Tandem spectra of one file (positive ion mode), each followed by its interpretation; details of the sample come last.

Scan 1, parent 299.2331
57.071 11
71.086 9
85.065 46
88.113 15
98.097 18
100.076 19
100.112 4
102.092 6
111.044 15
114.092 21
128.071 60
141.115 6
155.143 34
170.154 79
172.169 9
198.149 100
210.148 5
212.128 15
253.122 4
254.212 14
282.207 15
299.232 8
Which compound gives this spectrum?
Composition C16H31N2O3+; not identified further. RT 335 s.
Annotated peaks: 299.232: C16H31N2O3+ (precursor); 282.207: C16H28NO3+ (loss of NH3); 254.212: C15H28NO2+ (loss of CH3NO); 212.128: C11H18NO3+ (loss of C5H13N); 198.149: C11H20NO2+; 170.154: C10H20NO+; 155.143: C10H19O+; 128.071: C6H10NO2+; 114.092: C6H12NO+; 111.044: C6H7O2+; 102.092: C5H12NO+; 100.112: C6H14N+; 100.076: C5H10NO+; 98.097: C6H12N+; 88.113: C5H14N+; 85.065: C5H9O+; 71.086: C5H11+; 57.071: C4H9+

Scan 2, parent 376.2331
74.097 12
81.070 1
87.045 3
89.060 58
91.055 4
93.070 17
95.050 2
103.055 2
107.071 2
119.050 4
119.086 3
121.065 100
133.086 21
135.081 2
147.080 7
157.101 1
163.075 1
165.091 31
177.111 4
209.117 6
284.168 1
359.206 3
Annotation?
Composition C18H34NO7+; not identified further. RT 350 s.
Annotated peaks: 165.091: C10H13O2+; 147.080: C10H11O+; 133.086: C6H13O3+; 121.065: C8H9O+; 93.070: C7H9+; 89.060: C4H9O2+

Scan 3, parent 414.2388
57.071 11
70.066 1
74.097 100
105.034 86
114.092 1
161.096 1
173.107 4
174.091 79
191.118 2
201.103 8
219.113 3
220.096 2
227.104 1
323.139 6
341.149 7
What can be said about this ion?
Ion C23H32N3O4+; neutral C23H31N3O4, RDBE 10; structure open. RT 345 s.
Annotated peaks: 201.103: C12H13N2O+; 174.091: C11H12NO+; 105.034: C7H5O+; 74.097: C4H12N+; 57.071: C4H9+

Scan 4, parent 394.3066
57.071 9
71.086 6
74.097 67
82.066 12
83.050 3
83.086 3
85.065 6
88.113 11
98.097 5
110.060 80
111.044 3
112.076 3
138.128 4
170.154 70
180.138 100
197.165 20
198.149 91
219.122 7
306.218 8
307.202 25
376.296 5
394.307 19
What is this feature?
Composition C22H40N3O3+; not identified further. RT 337 s.
Annotated peaks: 394.307: C22H40N3O3+ (precursor); 306.218: C17H28N3O2+ (loss of C5H12O); 198.149: C11H20NO2+; 197.165: C11H21N2O+; 180.138: C11H18NO+; 170.154: C10H20NO+; 138.128: C9H16N+; 110.060: C6H8NO+; 98.097: C6H12N+; 88.113: C5H14N+; 85.065: C5H9O+; 82.066: C5H8N+; 74.097: C4H12N+; 71.086: C5H11+; 57.071: C4H9+

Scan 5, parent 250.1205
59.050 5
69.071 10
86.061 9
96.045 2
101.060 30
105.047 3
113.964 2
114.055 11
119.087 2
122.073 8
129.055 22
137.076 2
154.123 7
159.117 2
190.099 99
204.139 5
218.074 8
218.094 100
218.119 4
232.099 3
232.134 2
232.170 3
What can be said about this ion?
Likely formula C11H20ClNO3 ([M+H]+, ion C11H21ClNO3+). Likely class: Fatty Acyls. RT 348 s.
Annotated peaks: 218.094: C10H17ClNO2+ (loss of CH4O); 190.099: C9H17ClNO+ (loss of C2H4O2); 154.123: C9H16NO+ (loss of C2H5ClO2); 129.055: C6H9O3+; 122.073: C5H13ClN+; 114.055: C5H8NO2+; 101.060: C5H9O2+; 86.061: C4H8NO+; 69.071: C5H9+; 59.050: C3H7O+

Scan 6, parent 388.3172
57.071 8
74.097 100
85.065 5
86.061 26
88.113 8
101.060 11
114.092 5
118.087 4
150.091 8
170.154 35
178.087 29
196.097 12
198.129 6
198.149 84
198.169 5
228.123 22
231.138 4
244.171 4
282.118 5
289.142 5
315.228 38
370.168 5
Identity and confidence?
Composition C20H42N3O4+; not identified further. Another ion of the same compound would help confirm this. RT 335 s.
Annotated peaks: 198.149: C11H20NO2+; 198.129: C14H16N+; 196.097: C10H14NO3+; 178.087: C10H12NO2+; 170.154: C10H20NO+; 150.091: C9H12NO+; 114.092: C6H12NO+; 101.060: C5H9O2+; 88.113: C5H14N+; 86.061: C4H8NO+; 85.065: C5H9O+; 74.097: C4H12N+; 57.071: C4H9+

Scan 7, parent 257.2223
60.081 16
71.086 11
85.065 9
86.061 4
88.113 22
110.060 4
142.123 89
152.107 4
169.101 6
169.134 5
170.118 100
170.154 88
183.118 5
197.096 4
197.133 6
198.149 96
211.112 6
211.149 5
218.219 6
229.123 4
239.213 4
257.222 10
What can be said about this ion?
Likely formula C14H28N2O2 ([M+H]+, ion C14H29N2O2+). RT 344 s.
Annotated peaks: 257.222: C14H29N2O2+ (precursor); 239.213: C14H27N2O+ (loss of H2O); 198.149: C11H20NO2+ (loss of C3H9N); 170.154: C10H20NO+ (loss of C4H9NO); 170.118: C9H16NO2+ (loss of C5H13N); 169.134: C9H17N2O+ (loss of C5H12O); 142.123: C8H16NO+; 88.113: C5H14N+; 85.065: C5H9O+; 71.086: C5H11+; 60.081: C3H10N+

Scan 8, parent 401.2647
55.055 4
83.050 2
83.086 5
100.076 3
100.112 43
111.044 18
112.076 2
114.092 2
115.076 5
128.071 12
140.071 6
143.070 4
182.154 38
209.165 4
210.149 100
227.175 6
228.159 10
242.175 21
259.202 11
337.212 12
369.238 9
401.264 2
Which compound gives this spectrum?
Likely formula C20H36N2O6 ([M+H]+, ion C20H37N2O6+). Likely class: Fatty Acyls. RT 343 s.
Possible structures for C20H36N2O6 [M+H]+ (probability): COC(=O)CCCCC(=O)NCCCCCCNC(=O)CCCCC(=O)OC (24%); O=C(O)CCCCCC(=O)NCCCCCCNC(=O)CCCCCC(=O)O (3%); other (73%)
Annotated peaks: 401.264: C20H37N2O6+ (precursor); 259.202: C13H27N2O3+; 242.175: C13H24NO3+; 228.159: C12H22NO3+; 227.175: C12H23N2O2+; 210.149: C12H20NO2+; 182.154: C11H20NO+; 143.070: C7H11O3+; 140.071: C7H10NO2+; 128.071: C6H10NO2+; 115.076: C6H11O2+; 111.044: C6H7O2+; 100.112: C6H14N+; 83.086: C6H11+; 55.055: C4H7+

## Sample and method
Source given for the study: environmental samples
Instrument: Q Exactive
Study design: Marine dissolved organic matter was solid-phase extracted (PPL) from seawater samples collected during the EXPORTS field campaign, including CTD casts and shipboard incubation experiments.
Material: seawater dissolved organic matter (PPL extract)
Setting: shipboard incubation experiment
Method: LC-MS/MS positive mode, Q Exactive
Study: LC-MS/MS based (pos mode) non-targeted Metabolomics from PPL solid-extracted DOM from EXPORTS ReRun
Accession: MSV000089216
